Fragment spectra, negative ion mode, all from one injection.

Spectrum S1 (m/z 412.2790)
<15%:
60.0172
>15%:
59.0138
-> Unknown. Collision energy 27.5.

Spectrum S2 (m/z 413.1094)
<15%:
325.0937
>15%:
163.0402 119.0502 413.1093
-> Ion C18H21O11-, likely [M-H]- of C18H22O11; structure open. Likely class: Organooxygen compounds. Estimated probability 1.00. Collision energy 27.5.

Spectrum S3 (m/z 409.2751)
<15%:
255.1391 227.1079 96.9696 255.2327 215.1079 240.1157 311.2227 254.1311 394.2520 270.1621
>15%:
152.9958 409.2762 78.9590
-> No confident match or formula. Collision energy 27.5.

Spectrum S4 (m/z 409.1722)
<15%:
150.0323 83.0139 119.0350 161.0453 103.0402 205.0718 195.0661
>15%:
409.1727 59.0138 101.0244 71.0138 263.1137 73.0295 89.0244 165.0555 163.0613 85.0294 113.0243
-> Ion C17H29O11-, likely [M-H]- of C17H30O11; structure open. Estimated probability 0.92. Collision energy 27.5.

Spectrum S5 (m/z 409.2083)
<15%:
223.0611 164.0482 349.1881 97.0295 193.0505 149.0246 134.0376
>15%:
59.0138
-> Ion formula probably C18H33O10-. Estimated probability 0.57. Collision energy 27.5.

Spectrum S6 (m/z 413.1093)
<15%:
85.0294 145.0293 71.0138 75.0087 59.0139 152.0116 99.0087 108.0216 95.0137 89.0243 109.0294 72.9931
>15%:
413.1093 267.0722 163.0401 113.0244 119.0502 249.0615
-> The ion is C18H21O11-. Estimated probability 1.00. Collision energy 27.5.

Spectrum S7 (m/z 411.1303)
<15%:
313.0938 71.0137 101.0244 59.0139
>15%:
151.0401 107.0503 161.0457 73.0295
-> The ion is C19H23O10-. Estimated probability 0.99. Collision energy 27.5.

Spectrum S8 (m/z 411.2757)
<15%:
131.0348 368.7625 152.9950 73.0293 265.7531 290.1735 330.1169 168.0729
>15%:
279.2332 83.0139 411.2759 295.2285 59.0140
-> Level 4: C23H39O6-. Collision energy 27.5.

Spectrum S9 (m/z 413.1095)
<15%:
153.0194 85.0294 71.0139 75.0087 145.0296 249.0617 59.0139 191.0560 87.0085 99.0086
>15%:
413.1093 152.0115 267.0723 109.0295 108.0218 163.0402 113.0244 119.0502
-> The ion is C18H21O11-. Estimated probability 0.99. Collision energy 27.5.

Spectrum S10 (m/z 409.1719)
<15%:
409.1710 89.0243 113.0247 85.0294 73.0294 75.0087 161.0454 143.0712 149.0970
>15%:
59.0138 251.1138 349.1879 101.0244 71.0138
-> The ion is C17H29O11-. Estimated probability 0.94. Collision energy 27.5.

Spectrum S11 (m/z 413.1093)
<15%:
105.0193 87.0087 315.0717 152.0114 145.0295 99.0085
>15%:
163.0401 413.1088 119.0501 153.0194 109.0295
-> Ion C18H21O11-, likely [M-H]- of C18H22O11; structure open. Likely class: Organooxygen compounds. Estimated probability 0.95. Collision energy 27.5.

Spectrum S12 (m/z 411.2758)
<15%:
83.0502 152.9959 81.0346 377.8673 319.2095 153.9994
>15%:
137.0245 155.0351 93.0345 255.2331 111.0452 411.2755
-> The ion is C23H39O6-. Estimated probability 1.00. Collision energy 27.5.

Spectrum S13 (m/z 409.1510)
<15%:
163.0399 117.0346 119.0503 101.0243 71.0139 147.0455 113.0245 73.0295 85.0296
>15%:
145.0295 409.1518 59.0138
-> Ion C20H25O9-, likely [M-H]- of C20H26O9; structure open. Estimated probability 0.99. Collision energy 27.5.

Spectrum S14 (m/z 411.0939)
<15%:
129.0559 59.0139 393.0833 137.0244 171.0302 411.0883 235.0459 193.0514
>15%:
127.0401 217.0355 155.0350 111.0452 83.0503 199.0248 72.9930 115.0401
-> Ion C18H19O11-, likely [M-H]- of C18H20O11; structure open. Estimated probability 0.99. Collision energy 27.5.

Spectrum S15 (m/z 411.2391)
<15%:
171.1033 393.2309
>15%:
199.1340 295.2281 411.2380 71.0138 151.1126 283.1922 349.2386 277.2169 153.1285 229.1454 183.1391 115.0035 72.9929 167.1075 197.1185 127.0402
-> Ion C22H35O7-, likely [M-H]- of C22H36O7; structure open. Estimated probability 0.97. Collision energy 27.5.

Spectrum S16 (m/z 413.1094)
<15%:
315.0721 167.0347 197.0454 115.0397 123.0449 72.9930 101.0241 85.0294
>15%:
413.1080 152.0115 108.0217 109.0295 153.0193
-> Ion C18H21O11-, likely [M-H]- of C18H22O11; structure open. Estimated probability 0.98. Collision energy 27.5.

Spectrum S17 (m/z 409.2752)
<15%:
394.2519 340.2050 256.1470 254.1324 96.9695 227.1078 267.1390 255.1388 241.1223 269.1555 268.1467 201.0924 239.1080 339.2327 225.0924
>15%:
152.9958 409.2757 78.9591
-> No confident match or formula. Collision energy 27.5.

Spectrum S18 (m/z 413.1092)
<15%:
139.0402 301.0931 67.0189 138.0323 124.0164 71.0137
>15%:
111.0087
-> The ion is C18H21O11-. Estimated probability 0.99. Collision energy 27.5.

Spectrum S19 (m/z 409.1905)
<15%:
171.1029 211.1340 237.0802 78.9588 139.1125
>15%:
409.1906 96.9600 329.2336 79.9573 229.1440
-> Ion C18H33O8S-, likely [M-H]- of C18H34O8S; structure open. Likely class: Fatty Acyls. Estimated probability 0.97. Collision energy 27.5.
Chance of each structure for C18H34O8S [M-H]-: CCCCCC(O)C(C=CC(O)CCCCCCCC(=O)O)OS(=O)(=O)O (in silico) 0.09 | CCCCCC(OS(=O)(=O)O)C(O)C=CC(O)CCCCCCCC(=O)O (in silico) 0.05 | CCCCCC(O)C=CC(O)C(CCCCCCCC(=O)O)OS(=O)(=O)O (in silico) 0.05 | something else 0.81

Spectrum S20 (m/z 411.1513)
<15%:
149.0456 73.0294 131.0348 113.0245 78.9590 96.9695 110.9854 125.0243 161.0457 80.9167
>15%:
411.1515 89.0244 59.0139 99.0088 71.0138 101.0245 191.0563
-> The ion is C16H27O12-. Likely class: Fatty Acyls. Estimated probability 1.00. Collision energy 27.5.

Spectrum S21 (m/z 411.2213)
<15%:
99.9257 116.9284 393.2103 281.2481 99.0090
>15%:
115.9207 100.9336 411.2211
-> Unassigned. Collision energy 27.5.

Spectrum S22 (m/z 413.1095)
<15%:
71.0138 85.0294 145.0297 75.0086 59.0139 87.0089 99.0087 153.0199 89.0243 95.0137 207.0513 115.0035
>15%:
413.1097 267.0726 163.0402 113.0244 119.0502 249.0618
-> The ion is C18H21O11-. Estimated probability 1.00. Collision energy 27.5.

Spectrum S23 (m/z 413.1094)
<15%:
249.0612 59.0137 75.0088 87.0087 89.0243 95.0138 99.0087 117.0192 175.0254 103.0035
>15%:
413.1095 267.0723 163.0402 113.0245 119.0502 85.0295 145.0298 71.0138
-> The ion is C18H21O11-. Estimated probability 1.00. Collision energy 27.5.

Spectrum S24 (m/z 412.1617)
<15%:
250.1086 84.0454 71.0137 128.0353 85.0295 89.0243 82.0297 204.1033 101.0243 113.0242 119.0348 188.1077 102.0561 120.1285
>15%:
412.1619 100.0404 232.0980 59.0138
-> Ion C19H26NO9-, likely [M-H]- of C19H27NO9; structure open. Estimated probability 0.99. Collision energy 27.5.

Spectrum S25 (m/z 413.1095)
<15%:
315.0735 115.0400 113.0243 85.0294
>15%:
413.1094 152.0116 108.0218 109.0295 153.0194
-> Ion C18H21O11-, likely [M-H]- of C18H22O11; structure open. Estimated probability 0.99. Collision energy 27.5.

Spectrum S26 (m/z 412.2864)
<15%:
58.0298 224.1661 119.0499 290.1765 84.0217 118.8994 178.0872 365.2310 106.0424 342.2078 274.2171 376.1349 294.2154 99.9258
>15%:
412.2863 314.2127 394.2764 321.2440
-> Ion C26H38NO3-, likely [M-H]- of C26H39NO3; structure open. Estimated probability 0.92. Collision energy 27.5.

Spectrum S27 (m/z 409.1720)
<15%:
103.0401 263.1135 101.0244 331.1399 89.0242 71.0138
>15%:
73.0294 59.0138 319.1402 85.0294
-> The ion is C17H29O11-. Estimated probability 0.94. Collision energy 27.5.

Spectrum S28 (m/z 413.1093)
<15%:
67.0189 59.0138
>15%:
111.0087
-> The ion is C18H21O11-. Estimated probability 0.99. Collision energy 27.5.

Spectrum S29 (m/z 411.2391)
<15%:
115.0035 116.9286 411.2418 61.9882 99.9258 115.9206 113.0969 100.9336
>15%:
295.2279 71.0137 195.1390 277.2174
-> The ion is C22H35O7-. Estimated probability 0.96. Collision energy 27.5.

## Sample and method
Organism listed for the study: Coptis chinensis
Mass spectrometer: Q Exactive
Title: Reference metabolome of Coptis chinensis, several tissues, redundant spectra removed
